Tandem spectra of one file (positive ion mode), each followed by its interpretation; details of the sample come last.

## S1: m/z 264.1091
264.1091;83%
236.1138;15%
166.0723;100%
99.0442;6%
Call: Likely formula C11H13N5O3 ([M+H]+, ion C11H14N5O3+). RT 24 s.

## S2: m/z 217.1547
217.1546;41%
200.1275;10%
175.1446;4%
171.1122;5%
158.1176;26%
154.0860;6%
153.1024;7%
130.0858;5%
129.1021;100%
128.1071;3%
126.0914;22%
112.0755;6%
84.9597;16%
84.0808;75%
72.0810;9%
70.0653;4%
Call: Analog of N-alpha-acetyllysine (CC(O)=NC(CCCCN)C(=O)O); mass difference +28.0313, +C2H4. That gives C10H20N2O3 ([M+H]+). The scaffold is a hypothesis. RT 27 s.

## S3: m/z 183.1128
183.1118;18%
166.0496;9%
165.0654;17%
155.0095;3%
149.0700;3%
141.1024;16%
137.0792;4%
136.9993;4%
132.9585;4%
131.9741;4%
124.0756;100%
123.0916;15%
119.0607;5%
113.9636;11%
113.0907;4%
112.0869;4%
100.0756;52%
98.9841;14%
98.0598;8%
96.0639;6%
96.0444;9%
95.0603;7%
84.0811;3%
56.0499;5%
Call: Assigned ions: 141.1024 C7H13N2O+, 124.0756 C7H10NO+, 100.0756 C5H10NO+. Composition C9H15N2O2+; not identified further. RT 27 s.
Chance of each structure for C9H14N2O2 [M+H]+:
- CC(=O)NCCCN1CC=CC1=O (in silico): 9%
- CC#CC(=O)NCCCNC(C)=O (in silico): 4%
- none of these: 87%

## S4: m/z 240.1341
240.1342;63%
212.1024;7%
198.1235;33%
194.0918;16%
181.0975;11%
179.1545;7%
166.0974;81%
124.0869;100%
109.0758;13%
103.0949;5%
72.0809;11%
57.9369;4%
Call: Likely formula C11H17N3O3 ([M+H]+, ion C11H18N3O3+). RT 28 s.
Chance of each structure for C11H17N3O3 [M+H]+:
- CCOC(=O)C(Cc1cncn1C)NC(C)=O (in silico): 13%
- CCOC(=O)C(Cc1cn(C)cn1)NC(C)=O (in silico): 8%
- none of these: 79%

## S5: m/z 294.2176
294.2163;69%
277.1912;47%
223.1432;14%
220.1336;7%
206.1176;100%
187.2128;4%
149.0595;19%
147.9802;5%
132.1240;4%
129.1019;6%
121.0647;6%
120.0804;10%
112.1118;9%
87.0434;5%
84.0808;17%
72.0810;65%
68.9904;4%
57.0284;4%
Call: Assigned ions: 277.1912 C16H25N2O2+, 206.1176 C12H16NO2+, 72.0810 C4H10N+. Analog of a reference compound (NCCCCNCCCNC(=O)C=Cc1ccccc1); mass difference +18.0106, +H2O. That gives C16H28N3O2+. Treat the relationship as a lead only. RT 28 s.

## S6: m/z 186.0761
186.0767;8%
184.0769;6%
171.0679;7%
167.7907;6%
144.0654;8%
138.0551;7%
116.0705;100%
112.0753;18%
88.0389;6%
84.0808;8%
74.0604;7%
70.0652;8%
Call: Composition C8H12NO4+; not identified further. RT 31 s.
Chance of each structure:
- 1-(2-oxopropanoyl)pyrrolidine-2-carboxylic acid, CC(=O)C(=O)N1CCCC1C(=O)O as [M+H]+: 24%
- N2-Acetyl-aminoadipate, CC(=O)NC(CCCC(=O)O)C(=O)O as [M+H-H2O]+: 5%
- CC1(C)OC2CC(=O)N2C1C(=O)O as [M+H]+: 4%
- none of these: 67%

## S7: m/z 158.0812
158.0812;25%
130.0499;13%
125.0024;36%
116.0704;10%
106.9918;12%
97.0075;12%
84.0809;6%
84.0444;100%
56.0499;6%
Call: Composition C7H12NO3+; not identified further. RT 32 s.
Chance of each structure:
- ethyl (2R)-5-hydroxy-3,4-dihydro-2H-pyrrole-2-carboxylate, CCOC(=O)C1CCC(=O)N1 as [M+H]+: 15%
- 4-amino-5-ethoxy-5-oxopentanoic acid, CCOC(=O)C(N)CCC(=O)O as [M+H-H2O]+: 9%
- Poly(gamma-ethyl L-glutamate), CCOC(=O)CCC(N)C(=O)O as [M+H-H2O]+: 4%
- none of these: 72%

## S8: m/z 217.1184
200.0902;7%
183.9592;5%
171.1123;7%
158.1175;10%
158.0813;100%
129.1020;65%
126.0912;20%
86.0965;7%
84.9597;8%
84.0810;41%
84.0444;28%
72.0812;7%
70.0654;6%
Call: Peaks explained: 158.0813 C7H12NO3+, 129.1020 C6H13N2O+, 84.0810 C5H10N+, 84.0444 C4H6NO+. Likely formula C9H16N2O4 ([M+H]+, ion C9H17N2O4+). Class: Carboxylic acids and derivatives. RT 32 s.

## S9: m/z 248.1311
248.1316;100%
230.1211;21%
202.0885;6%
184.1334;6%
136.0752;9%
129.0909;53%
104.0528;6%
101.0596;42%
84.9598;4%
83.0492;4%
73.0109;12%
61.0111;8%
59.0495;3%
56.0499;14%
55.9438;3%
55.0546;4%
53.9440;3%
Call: Tentative composition C11H22NO3S+. RT 66 s.

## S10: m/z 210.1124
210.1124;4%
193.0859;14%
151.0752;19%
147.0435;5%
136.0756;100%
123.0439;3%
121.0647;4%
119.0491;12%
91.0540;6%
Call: [M+H]+, C11H15NO3, c1cc(O)ccc1CC(N)C(=O)OCC, Tyrosine ethyl ester [level 2] A positional isomer or stereoisomer could give the same spectrum. RT 81 s.

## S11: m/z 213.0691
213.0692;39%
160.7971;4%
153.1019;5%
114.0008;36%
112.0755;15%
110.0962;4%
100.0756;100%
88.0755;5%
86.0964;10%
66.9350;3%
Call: Fragment formulas: 153.1019 C8H13N2O+, 114.0008 C4H4NOS+, 112.0755 C6H10NO+, 110.0962 C7H12N+, 100.0756 C5H10NO+, 88.0755 C4H10NO+. Likely formula C9H12N2O2S ([M+H]+, ion C9H13N2O2S+). RT 137 s.

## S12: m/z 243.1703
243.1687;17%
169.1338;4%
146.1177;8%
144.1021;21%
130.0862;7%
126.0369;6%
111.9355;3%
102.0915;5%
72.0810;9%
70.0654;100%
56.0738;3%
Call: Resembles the [M+H]+ spectrum of H-Pro-Val-OH (CC(C)C(NC(=O)C1CCCN1)C(=O)O, m/z 215.1390); the precursor differs by +C2H4. So [M+H]+ of C12H22N2O3. The scaffold is a hypothesis. RT 139 s.

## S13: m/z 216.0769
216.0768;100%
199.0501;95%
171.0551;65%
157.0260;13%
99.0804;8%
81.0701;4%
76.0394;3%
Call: Main product ions: 199.0501 C11H7N2O2+, 171.0551 C10H7N2O+. Likely formula C11H9N3O2 ([M+H]+, ion C11H10N3O2+). RT 146 s.

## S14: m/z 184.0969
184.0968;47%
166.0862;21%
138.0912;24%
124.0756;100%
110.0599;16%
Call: Fragment formulas: 166.0862 C9H12NO2+, 138.0912 C8H12NO+, 124.0756 C7H10NO+, 110.0599 C6H8NO+. Likely formula C9H13NO3 ([M+H]+, ion C9H14NO3+). RT 148 s.
Chance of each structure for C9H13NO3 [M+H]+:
- CC1(C)OC(=O)C2C(=O)NCCC21: 7%
- O=C(O)CC12CCCN1C(=O)CC2 (in silico): 4%
- none of these: 89%

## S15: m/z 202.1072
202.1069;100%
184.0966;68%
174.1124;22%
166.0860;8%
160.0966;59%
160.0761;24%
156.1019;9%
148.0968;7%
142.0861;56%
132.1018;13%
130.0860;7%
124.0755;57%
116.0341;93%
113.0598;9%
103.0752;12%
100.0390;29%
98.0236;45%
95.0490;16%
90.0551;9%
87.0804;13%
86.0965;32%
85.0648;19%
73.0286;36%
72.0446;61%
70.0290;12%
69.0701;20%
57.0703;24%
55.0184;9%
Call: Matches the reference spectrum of pantothenic acid. Formula C9H17NO5, ion [M+H-H2O]+, structure CC(C)(CO)C(O)C(=O)NCCC(=O)O. RT 153 s.

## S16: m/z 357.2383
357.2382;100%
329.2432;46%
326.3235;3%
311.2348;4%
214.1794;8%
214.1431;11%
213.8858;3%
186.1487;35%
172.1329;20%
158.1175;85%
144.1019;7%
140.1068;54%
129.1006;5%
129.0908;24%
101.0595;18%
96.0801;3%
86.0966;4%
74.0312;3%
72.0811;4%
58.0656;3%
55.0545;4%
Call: Fragment formulas: 329.2432 C17H33N2O4+, 158.1175 C8H16NO2+, 140.1068 C8H14NO+. Composition C18H33N2O5+; not identified further. RT 157 s.

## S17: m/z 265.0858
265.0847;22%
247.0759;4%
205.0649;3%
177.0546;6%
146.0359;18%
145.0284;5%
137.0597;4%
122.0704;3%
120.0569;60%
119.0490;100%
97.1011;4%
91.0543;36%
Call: Composition C17H13O3+; not identified further. RT 161 s.

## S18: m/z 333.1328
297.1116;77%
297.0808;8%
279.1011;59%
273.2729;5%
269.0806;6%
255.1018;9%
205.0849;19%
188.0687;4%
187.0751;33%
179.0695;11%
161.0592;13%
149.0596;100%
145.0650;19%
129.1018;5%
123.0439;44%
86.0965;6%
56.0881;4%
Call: Fragment formulas: 297.1116 C18H17O4+, 279.1011 C18H15O3+, 149.0596 C9H9O2+. Composition C18H21O6+; not identified further. RT 161 s.

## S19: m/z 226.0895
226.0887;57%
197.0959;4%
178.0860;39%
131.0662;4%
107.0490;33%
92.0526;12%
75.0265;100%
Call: Main product ions: 178.0860 C10H12NO2+, 107.0490 C7H7O+, 75.0265 C3H7S+. Likely formula C11H15NO2S ([M+H]+, ion C11H16NO2S+). RT 162 s.
Chance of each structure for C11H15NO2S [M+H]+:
- CSCCNC(=O)Cc1ccc(O)cc1 (in silico): 22%
- none of these: 78%

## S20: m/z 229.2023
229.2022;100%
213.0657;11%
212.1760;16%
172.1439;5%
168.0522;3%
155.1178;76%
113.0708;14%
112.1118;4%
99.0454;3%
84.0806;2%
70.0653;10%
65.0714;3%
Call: Likely formula C11H24N4O ([M+H]+, ion C11H25N4O+). RT 164 s.
Chance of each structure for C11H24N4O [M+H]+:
- NCCCNCCCCN1CCCNC1=O (in silico): 15%
- N-(3-aminopropyl)-N'-(3-isocyanatopropyl)butane-1,4-diamine, NCCCNCCCCNCCCN=C=O: 3%
- none of these: 82%

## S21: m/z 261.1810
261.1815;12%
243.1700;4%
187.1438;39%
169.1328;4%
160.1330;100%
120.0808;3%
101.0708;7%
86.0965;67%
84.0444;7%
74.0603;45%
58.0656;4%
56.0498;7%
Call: Level 3: related to the [M+H]+ ion of Thr-Ile, CCC(C)C(NC(=O)C(N)C(C)O)C(=O)O, with +C2H4 (+28.0313 Da). Formula C12H24N2O4, [M+H]+. Treat the relationship as a lead only. RT 169 s.

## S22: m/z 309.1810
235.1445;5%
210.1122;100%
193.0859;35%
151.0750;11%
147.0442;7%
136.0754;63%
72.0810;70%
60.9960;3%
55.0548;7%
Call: Likely formula C16H24N2O4 ([M+H]+, ion C16H25N2O4+). RT 169 s.
Chance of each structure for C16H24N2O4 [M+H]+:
- CCOC(=O)C(Cc1ccc(O)cc1)NC(=O)C(N)C(C)C (in silico): 20%
- none of these: 80%

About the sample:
Source given for the study: environmental samples
MS platform: Q Exactive
Study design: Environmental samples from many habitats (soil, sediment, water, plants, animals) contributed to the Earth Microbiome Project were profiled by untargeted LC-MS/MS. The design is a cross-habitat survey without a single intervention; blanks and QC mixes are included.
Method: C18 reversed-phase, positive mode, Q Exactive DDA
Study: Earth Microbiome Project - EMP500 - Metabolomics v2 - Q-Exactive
